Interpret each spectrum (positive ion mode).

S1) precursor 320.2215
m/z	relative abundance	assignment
320.2219	100	C19H30NO3+ precursor
234.1852	51	C15H24NO+ loss of C4H6O2
87.0445	29	C4H7O2+
289.0841	7
91.8969	5
279.1570	4
145.1008	4	C11H13+ loss of C8H17NO3
178.1237	3	C11H16NO+ loss of C8H14O2
119.0861	3	C9H11+
236.7964	3
92.0789	2
Composition C19H30NO3+; not identified further. Confidence 0.94. tR 267 s.
Candidates, with the chance of each: CC(C)(C)c1cc(C=NCC2OCCO2)c(O)c(C(C)(C)C)c1 as [M+H]+, p=11% | CC1C(=O)OC2C1CCC1(C)CCC(NC(=O)C3CC3)C(C)C21 as [M+H]+, p=7% | CC(C)(N=Cc1cc(C(C)(C)C)cc(C(C)(C)C)c1O)C(=O)O as [M+H]+, p=6% | COCCC(=O)NC1CCC2(C)CCC3C(C)C(=O)OC3C2C1C as [M+H-H2O]+, p=3% | not listed, p=73%

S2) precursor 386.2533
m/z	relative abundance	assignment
368.2427	100	C20H34NO5+ loss of H2O
138.1277	43	C9H16N+
386.2534	41	C20H36NO6+ precursor
87.0445	21	C4H7O2+
125.0962	15	C8H13O+
97.1015	13	C7H13+
71.0862	12	C5H11+
282.2061	12	C16H28NO3+ loss of C4H8O3
184.1330	12	C10H18NO2+
270.1697	11	C14H24NO4+ loss of C6H12O2
369.2463	11
206.1539	11	C13H20NO+ loss of C7H16O5
99.0807	10	C6H11O+
224.1643	9	C13H22NO2+ loss of C7H14O4
189.1117	9	C9H17O4+ loss of C11H19NO2
137.0598	9	C8H9O2+
94.0655	7	C6H8N+
236.2003	6	C15H26NO+ loss of C5H10O5
83.0862	6	C6H11+
198.1491	6	C11H20NO2+ loss of C9H16O4
55.0550	5	C4H7+
180.1012	5	C10H14NO2+
107.0858	5	C8H11+
216.1590	5	C11H22NO3+ loss of C9H14O3
167.0699	4	C9H11O3+
150.1279	4	C10H16N+
220.2056	3
79.0548	3
350.2318	3
181.0490	3
86.0605	3
252.1587	3
81.0703	3
182.1172	3
67.0549	3
136.0755	2
Ion C20H36NO6+, likely [M+H]+ of C20H35NO6; structure open. Confidence 0.95. tR 267 s.

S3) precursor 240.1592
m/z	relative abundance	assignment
222.1486	100	C13H20NO2+ loss of H2O
154.1225	68	C9H16NO+ loss of C4H6O2
240.1591	44	C13H22NO3+ precursor
194.1538	33	C12H20NO+ loss of CH2O2
86.0605	18	C4H8NO+ loss of C9H14O2
87.0445	18	C4H7O2+ loss of C9H15NO
166.0862	12	C9H12NO2+ loss of C4H10O
84.0449	10	C4H6NO+ loss of C9H16O2
223.1518	7
137.0961	7	C9H13O+ loss of C4H9NO2
98.0605	6	C5H8NO+ loss of C8H14O2
109.1015	5	C8H13+ loss of C5H9NO3
69.0341	4	C4H5O+ loss of C9H17NO2
166.1225	4
119.0853	3
155.1265	3
204.1386	2
138.0912	2
152.1070	2
67.0548	2
95.0859	1
195.1572	1
126.0910	1
124.0756	1
162.0916	1
Composition C13H22NO3+; not identified further. Confidence 1.00. tR 270 s.

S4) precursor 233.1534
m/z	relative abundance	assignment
233.1532	100	C15H21O2+ precursor
189.1268	44	C13H17O+ loss of C2H4O
205.1591	23	C14H21O+ loss of CO
187.1480	23	C14H19+ loss of CH2O2
145.1014	19	C11H13+ loss of C4H8O2
147.1166	19	C11H15+ loss of C4H6O2
145.0646	17	C10H9O+ loss of C5H12O
205.0862	16
133.1008	15	C10H13+ loss of C5H8O2
105.0702	15	C8H9+ loss of C7H12O2
215.1430	14	C15H19O+ loss of H2O
187.0272	13
117.0694	13	C9H9+ loss of C6H12O2
119.0857	13	C9H11+ loss of C6H10O2
121.1015	9	C9H13+ loss of C6H8O2
177.1277	9	C12H17O+ loss of C3H4O
212.1074	9
159.1174	8	C12H15+ loss of C3H6O2
Composition C15H21O2+; not identified further. Confidence 1.00. tR 272 s.

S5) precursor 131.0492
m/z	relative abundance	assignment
103.0546	100	C8H7+ loss of CO
131.0491	38	C9H7O+ precursor
87.0045	9
113.9639	6
72.9377	6
91.0546	5
104.0578	5
125.9610	4
122.0195	3
95.0495	3
71.9299	3
107.9506	3
90.9482	2
97.0092	2
99.0039	2
88.0236	2
96.0097	2
88.0048	1
89.9404	1
Composition C9H7O+; not identified further. Confidence 0.99. tR 273 s.
Candidates for C9H8O2 [M+H-H2O]+, with the chance of each: Cinnamic acid, O=C(O)C=Cc1ccccc1, p=36% | not listed, p=64%

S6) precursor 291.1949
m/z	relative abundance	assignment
291.1945	100	C18H27O3+ precursor
273.1846	27	C18H25O2+ loss of H2O
107.0491	19	C7H7O+ loss of C11H20O2
81.0704	16	C6H9+
93.0702	16	C7H9+ loss of C11H18O3
95.0859	15	C7H11+ loss of C11H16O3
107.0857	14	C8H11+ loss of C10H16O3
67.0549	14	C5H7+
119.0858	12	C9H11+ loss of C9H16O3
109.1015	11	C8H13+ loss of C10H14O3
135.0804	11	C9H11O+ loss of C9H16O2
163.1114	11	C11H15O+ loss of C7H12O2
95.0497	11	C6H7O+ loss of C12H20O2
97.0652	11	C6H9O+ loss of C12H18O2
131.0854	10	C10H11+ loss of C8H16O3
133.1015	10	C10H13+ loss of C8H14O3
109.0651	10	C7H9O+ loss of C11H18O2
231.1741	10
105.0704	9	C8H9+ loss of C10H18O3
165.0911	9	C10H13O2+ loss of C8H14O
157.1011	9
149.0961	9	C10H13O+ loss of C8H14O2
79.0547	9	C6H7+
245.1892	9
99.0807	9	C6H11O+ loss of C12H16O2
145.1013	8	C11H13+ loss of C7H14O3
147.0799	8	C10H11O+ loss of C8H16O2
255.1735	8
227.1785	8
137.0960	8	C9H13O+ loss of C9H14O2
121.1015	8	C9H13+ loss of C9H14O3
175.1109	7
121.0650	7	C8H9O+ loss of C10H18O2
111.0805	7	C7H11O+ loss of C11H16O2
91.0546	7	C7H7+
193.1223	6	C12H17O2+ loss of C6H10O
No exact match. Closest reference: FA 18:4 ([M+H]+ 277.2162), shifted by +13.9793 (+O -H2). (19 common, 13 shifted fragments) Ion C18H27O3+, neutral C18H26O3. The link is tentative. tR 278 s.

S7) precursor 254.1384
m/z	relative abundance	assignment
254.1382	100	C13H20NO4+ precursor
194.1174	32	C11H16NO2+ loss of C2H4O2
208.1330	28	C12H18NO2+ loss of CH2O2
166.0497	22	C8H8NO3+ loss of C5H12O
236.1279	19	C13H18NO3+ loss of H2O
166.1225	12	C10H16NO+ loss of C3H4O3
138.0548	11	C7H8NO2+ loss of C6H12O2
152.0705	10	C8H10NO2+ loss of C5H10O2
150.1276	5	C10H16N+ loss of C3H4O4
184.0602	4	C8H10NO4+ loss of C5H10
138.1275	4	C9H16N+ loss of C4H4O4
80.0501	4	C5H6N+ loss of C8H14O4
164.1436	4	C11H18N+ loss of C2H2O4
124.0395	3	C6H6NO2+ loss of C7H14O2
94.0654	3	C6H8N+ loss of C7H12O4
164.1067	3	C10H14NO+ loss of C3H6O3
190.1225	2	C12H16NO+ loss of CH2O2 + H2O
195.1203	2
171.1165	2
209.1350	2
148.1118	2	C10H14N+ loss of C3H6O4
96.0449	2	C5H6NO+ loss of C8H14O3
106.0653	1	C7H8N+ loss of C6H12O4
68.0500	1	C4H6N+ loss of C9H14O4
237.1299	1
71.0862	1	C5H11+ loss of C8H9NO4
162.1268	1
148.0388	1
197.1335	1
157.0448	1
185.8190	1
179.7791	1
81.0705	1
83.0863	1
93.0578	1
62.0832	1
Ion C13H20NO4+, likely [M+H]+ of C13H19NO4; structure open. Confidence 0.99. tR 278 s.

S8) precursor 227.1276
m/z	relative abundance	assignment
227.1272	100	C12H19O4+ precursor
125.0962	49	C8H13O+ loss of C4H6O3
97.1016	38	C7H13+ loss of C5H6O4
189.1120	28	C9H17O4+ loss of C3H2
107.0857	16	C8H11+ loss of C4H8O4
55.0550	15	C4H7+ loss of C8H12O4
67.0549	14	C5H7+ loss of C7H12O4
83.0862	9	C6H11+ loss of C6H8O4
109.1016	8	C8H13+ loss of C4H6O4
171.1015	8	C9H15O3+ loss of C3H4O
81.0703	7	C6H9+ loss of C6H10O4
79.0548	7	C6H7+ loss of C6H12O4
135.0804	6	C9H11O+ loss of C3H8O3
143.1063	5	C8H15O2+ loss of C4H4O2
93.0701	4	C7H9+ loss of C5H10O4
69.0705	3	C5H9+ loss of C7H10O4
111.0807	3	C7H11O+ loss of C5H8O3
69.0340	3	C4H5O+ loss of C8H14O3
184.0928	3
153.0907	3	C9H13O2+ loss of C3H6O2
171.1154	2
83.0497	2	C5H7O+ loss of C7H12O3
209.1168	2	C12H17O3+ loss of H2O
57.0341	2	C3H5O+ loss of C9H14O3
163.1113	2
55.0187	2
167.0704	2
190.1157	2
126.0988	2
155.0697	1
105.0701	1
143.0852	1
181.1219	1
198.1120	1
95.0862	1
140.0650	1
Composition C12H19O4+; not identified further. Confidence 1.00. tR 278 s.

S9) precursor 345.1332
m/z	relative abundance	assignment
313.1067	100	C18H17O5+ loss of CH4O
345.1317	34	C19H21O6+ precursor
191.0704	27	C11H11O3+ loss of C8H10O3
121.0288	22	C7H5O2+
295.0963	17	C18H15O4+ loss of CH6O2
131.0492	16	C9H7O+
314.1116	14
285.1122	14	C17H17O4+ loss of C2H4O2
253.0858	10	C16H13O3+ loss of C3H8O3
137.0600	8	C8H9O2+
210.0678	7
225.0918	6	C15H13O2+ loss of C4H8O4
267.1006	6
192.0738	5
254.0924	5
235.0745	5
149.0597	4	C9H9O2+ loss of C10H12O4
133.1024	4
303.0184	4
145.1587	4
71.0859	3
Composition C19H21O6+; not identified further. Confidence 0.99. tR 280 s.

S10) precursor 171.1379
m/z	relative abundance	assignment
69.0705	100	C5H9+ loss of C5H10O2
171.1375	78	C10H19O2+ precursor
71.0861	74	C5H11+ loss of C5H8O2
99.0808	52	C6H11O+ loss of C4H8O
55.0550	34	C4H7+ loss of C6H12O2
139.1115	31	C9H15O+ loss of CH4O
97.1017	20	C7H13+ loss of C3H6O2
148.9773	18
83.0860	16	C6H11+ loss of C4H8O2
83.0496	15	C5H7O+ loss of C5H12O
89.0713	13
93.0704	13	C7H9+ loss of C3H10O2
97.0650	10	C6H9O+ loss of C4H10O
72.0450	10
143.0855	9
79.0548	8	C6H7+ loss of C4H12O2
67.0549	8	C5H7+ loss of C5H12O2
71.0499	8	C4H7O+ loss of C6H12O
81.0703	8	C6H9+ loss of C4H10O2
125.0960	7	C8H13O+ loss of C2H6O
69.0341	7	C4H5O+ loss of C6H14O
107.0857	7	C8H11+ loss of C2H8O2
130.9664	7
95.0857	6	C7H11+ loss of C3H8O2
125.9613	6
107.9506	6
57.0707	5	C4H9+ loss of C6H10O2
129.0699	5
111.1170	4	C8H15+ loss of C2H4O2
156.0935	4
101.0597	4	C5H9O2+ loss of C5H10
111.0807	4
137.0139	4
121.1012	3
140.1148	3
72.0893	3
Composition C10H19O2+; not identified further. Confidence 1.00. tR 304 s.

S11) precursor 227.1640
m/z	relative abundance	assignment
95.0859	100	C7H11+ loss of C6H12O3
125.0963	94	C8H13O+ loss of C5H10O2
173.1322	84	C13H17+ loss of 3 H2O
81.0704	81	C6H9+ loss of C7H14O3
67.0549	79	C5H7+ loss of C8H16O3
97.1017	68	C7H13+ loss of C6H10O3
107.0856	63	C8H11+ loss of C5H12O3
83.0860	46	C6H11+ loss of C7H12O3
79.0548	46	C6H7+ loss of C7H16O3
131.0856	44	C10H11+ loss of C3H12O3
189.1118	42
93.0704	36	C7H9+ loss of C6H14O3
109.1014	35	C8H13+ loss of C5H10O3
91.0550	30	C7H7+ loss of C6H16O3
55.0550	27	C4H7+ loss of C9H16O3
105.0702	25	C8H9+ loss of C5H14O3
149.1324	25	C11H17+ loss of C2H6O3
171.1024	23	C9H15O3+ loss of C4H8
69.0705	22	C5H9+ loss of C8H14O3
163.1477	22	C12H19+ loss of CH2O2 + H2O
135.0799	20
121.1016	19	C9H13+ loss of C4H10O3
147.1170	19	C11H15+ loss of C2H8O3
145.1013	19	C11H13+ loss of C2H10O3
209.1533	18	C13H21O2+ loss of H2O
171.1170	17
151.1114	16	C10H15O+ loss of C3H8O2
83.0497	14	C5H7O+ loss of C8H16O2
185.1311	13
198.9428	13
97.0655	12	C6H9O+ loss of C7H14O2
73.0291	10	C3H5O2+ loss of C10H18O
51.0292	9
Composition C13H23O3+; not identified further. Another ion of the same compound would help confirm this. Confidence 0.98. tR 306 s.

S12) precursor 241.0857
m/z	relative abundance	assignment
213.0908	100	C14H13O2+ loss of CO
241.0857	51	C15H13O3+ precursor
163.0388	45	C9H7O3+ loss of C6H6
214.0942	7
171.1164	5
185.1323	4
91.0547	4
165.9150	3
153.0696	3
95.0862	3
181.0646	3
57.0709	2
Composition C15H13O3+; not identified further. Confidence 1.00. tR 306 s.

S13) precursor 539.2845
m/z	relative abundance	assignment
139.0753	100	C8H11O2+
153.0909	41	C9H13O2+
83.0860	39	C6H11+
175.0967	29	C8H15O4+
125.0963	28	C8H13O+
227.1273	25	C12H19O4+
213.1118	25	C11H17O4+
97.1015	24	C7H13+
189.1120	23	C9H17O4+
111.0805	22	C7H11O+
365.1962	17	C20H29O6+ loss of C8H14O4
55.0550	12	C4H7+
157.0860	12	C8H13O3+
93.0704	12	C7H9+
539.2784	10
69.0705	9	C5H9+
107.0859	8	C8H11+
291.1590	8	C17H23O4+
351.1795	8
79.0548	8	C6H7+
67.0549	8	C5H7+
383.2063	7	C20H31O7+ loss of C8H12O3
95.0860	7	C7H11+
81.0704	6	C6H9+
521.2766	5	C28H41O9+ loss of H2O
245.1372	5
369.1905	4	C19H29O7+ loss of C9H14O3
109.1012	4	C8H13+
129.0911	4	C7H13O2+
119.0856	4	C9H11+
135.0803	4
171.1017	3
231.1220	3
105.0701	3
121.0645	3
69.0341	3
Composition C28H43O10+; not identified further. Confidence 0.93. tR 312 s.

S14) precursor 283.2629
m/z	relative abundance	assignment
95.0859	100	C7H11+ loss of C11H24O2
81.0704	85	C6H9+
109.1015	57	C8H13+ loss of C10H22O2
69.0705	51	C5H9+
99.0807	38	C6H11O+ loss of C12H24O
135.1167	32	C10H15+ loss of C8H20O2
67.0549	32	C5H7+
83.0859	28	C6H11+
93.0704	25	C7H9+ loss of C11H26O2
283.2628	24	C18H35O2+ precursor
107.0861	22	C8H11+ loss of C10H24O2
121.1011	20	C9H13+ loss of C9H22O2
55.0550	19	C4H7+
265.2524	19	C18H33O+ loss of H2O
97.1016	18	C7H13+ loss of C11H22O2
179.0337	17
123.1170	16	C9H15+ loss of C9H20O2
79.0549	15	C6H7+
71.0498	11	C4H7O+
177.1635	10
71.0863	10	C5H11+
111.1167	9	C8H15+ loss of C10H20O2
97.0651	9	C6H9O+ loss of C12H26O
163.1481	8
85.0652	7	C5H9O+ loss of C13H26O
83.0496	7	C5H7O+
137.1329	7	C10H17+ loss of C8H18O2
225.1264	6
57.0706	6	C4H9+
264.2038	5
149.1320	5	C11H17+ loss of C7H18O2
57.0341	5	C3H5O+
139.9895	5
86.1085	4
59.0501	4
69.9540	4
Ion C18H35O2+, likely [M+H]+ of C18H34O2; structure open. Confidence 0.81. tR 312 s.

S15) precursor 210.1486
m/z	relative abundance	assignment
210.1487	100	C12H20NO2+ precursor
164.1433	68	C11H18N+ loss of CH2O2
175.1480	32
95.0859	22	C7H11+ loss of C5H9NO2
94.0655	21	C6H8N+ loss of C6H12O2
109.1013	15	C8H13+ loss of C4H7NO2
140.0706	15	C7H10NO2+ loss of C5H10
193.1588	15
133.1012	15	C10H13+ loss of C2H7NO2
81.0703	13	C6H9+ loss of C6H11NO2
97.1016	11	C7H13+ loss of C5H7NO2
83.0861	11	C6H11+ loss of C6H9NO2
151.1481	10	C11H19+ loss of CHNO2
119.0857	10	C9H11+ loss of C3H9NO2
69.0706	10	C5H9+ loss of C7H11NO2
149.1324	9	C11H17+ loss of CH3NO2
108.0811	9	C7H10N+ loss of C5H10O2
55.0550	8	C4H7+ loss of C8H13NO2
135.1169	6	C10H15+ loss of C2H5NO2
147.1167	6	C11H15+ loss of CH5NO2
105.0699	6	C8H9+ loss of C4H11NO2
93.0704	6	C7H9+ loss of C5H11NO2
107.0854	6	C8H11+ loss of C4H9NO2
67.0548	5	C5H7+ loss of C7H13NO2
123.0807	5	C8H11O+ loss of C4H9NO
91.0546	4	C7H7+ loss of C5H13NO2
97.0652	4	C6H9O+ loss of C6H11NO
137.0958	4	C9H13O+ loss of C3H7NO
111.0805	4	C7H11O+ loss of C5H9NO
121.1012	4	C9H13+ loss of C3H7NO2
167.0703	3
81.0341	3	C5H5O+ loss of C7H15NO
71.0498	3	C4H7O+ loss of C8H13NO
151.1117	3	C10H15O+ loss of C2H5NO
83.0495	3	C5H7O+ loss of C7H13NO
149.0595	3
Ion C12H20NO2+, likely [M+H]+ of C12H19NO2; structure open. Confidence 0.98. tR 325 s.

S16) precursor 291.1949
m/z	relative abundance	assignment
291.1947	100	C18H27O3+ precursor
245.1898	30	C17H25O+ loss of CH2O2
133.1012	12	C10H13+ loss of C8H14O3
95.0859	12	C7H11+ loss of C11H16O3
93.0702	12	C7H9+ loss of C11H18O3
67.0549	11	C5H7+
109.1016	11	C8H13+ loss of C10H14O3
123.0802	10	C8H11O+ loss of C10H16O2
79.0548	10	C6H7+
81.0705	10	C6H9+
109.0286	9
107.0859	9	C8H11+ loss of C10H16O3
91.0547	8	C7H7+
121.1015	8	C9H13+ loss of C9H14O3
119.0857	8	C9H11+ loss of C9H16O3
273.1851	8	C18H25O2+ loss of H2O
105.0701	8	C8H9+ loss of C10H18O3
149.0958	7	C10H13O+ loss of C8H14O2
176.1066	7
193.1219	7
55.0186	7	C3H3O+
71.0861	7
95.0495	7	C6H7O+ loss of C12H20O2
151.1116	7	C10H15O+ loss of C8H12O2
97.0651	7	C6H9O+ loss of C12H18O2
99.0808	6	C6H11O+ loss of C12H16O2
137.0960	5	C9H13O+ loss of C9H14O2
161.0956	5	C11H13O+ loss of C7H14O2
55.0550	5	C4H7+
157.1009	5	C12H13+ loss of C6H14O3
107.0495	5	C7H7O+ loss of C11H20O2
263.2004	5
109.0651	5	C7H9O+ loss of C11H18O2
177.1277	5	C12H17O+ loss of C6H10O2
131.0854	4	C10H11+ loss of C8H16O3
147.1166	4	C11H15+ loss of C7H12O3
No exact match. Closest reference: FA 18:4;O ([M+H-H2O]+ 275.2006), shifted by +15.9949 (+O). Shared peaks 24, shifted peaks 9. Ion formula C18H27O3+. The scaffold is a hypothesis. tR 331 s.

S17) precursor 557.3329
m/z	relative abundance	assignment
125.0962	100	C8H13O+
97.1015	79	C7H13+
189.1124	77	C9H17O4+
227.1275	40	C12H19O4+
107.0859	25	C8H11+
83.0861	23	C6H11+
153.0909	22	C9H13O2+
143.1064	20	C8H15O2+
369.2267	20	C20H33O6+ loss of C9H16O4
557.3356	14	C29H49O10+ precursor
55.0550	13	C4H7+
135.0802	13	C9H11O+
109.1014	11	C8H13+
67.0550	10	C5H7+
539.3170	10
139.1114	9	C9H15O+
277.1772	8
69.0339	8	C4H5O+
93.0705	8	C7H9+
203.1269	7
81.0705	7	C6H9+
99.0806	7	C6H11O+
59.0500	7	C3H7O+
162.0677	6
95.0860	6	C7H11+
279.9492	6
208.2522	6
129.0925	5
79.0547	5	C6H7+
108.8565	5
59.0470	4
69.0705	4	C5H9+
Composition C29H49O10+; not identified further. Confidence 0.91. tR 331 s.

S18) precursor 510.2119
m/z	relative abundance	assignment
107.0494	100	C7H7O+
510.2116	95	C28H32NO8+ precursor
241.0488	25
218.1537	24	C14H20NO+
356.1498	22	C20H22NO5+ loss of C8H10O3
348.1804	20	C19H26NO5+ loss of C9H6O3
374.1604	19	C20H24NO6+ loss of C8H8O2
464.2060	16	C27H30NO6+ loss of CH2O2
492.2030	12	C28H30NO7+ loss of H2O
272.1283	11	C16H18NO3+
330.1701	10	C19H24NO4+ loss of C9H8O4
246.1486	8	C15H20NO2+
446.1974	7	C27H28NO5+ loss of CH2O2 + H2O
107.0853	7	C8H11+
87.0451	7	C4H7O2+
238.8222	6
440.7274	6
91.0546	6	C7H7+
162.0915	5	C10H12NO+
304.8374	5
154.0920	5
301.0723	5
472.8437	5
314.1373	5
329.1030	5	C18H17O6+ loss of C10H15NO2
244.0605	5	C13H10NO4+
155.1047	5
57.0566	5
109.1007	5	C8H13+
191.7789	5
185.1387	4
220.1012	4
352.2616	4
Composition C28H32NO8+; not identified further. Confidence 0.92. tR 332 s.

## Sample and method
Mass spectrometer: Q Exactive
Run type: blank
Method: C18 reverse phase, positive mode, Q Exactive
Data set: ONR Primary - Stool and Plasma
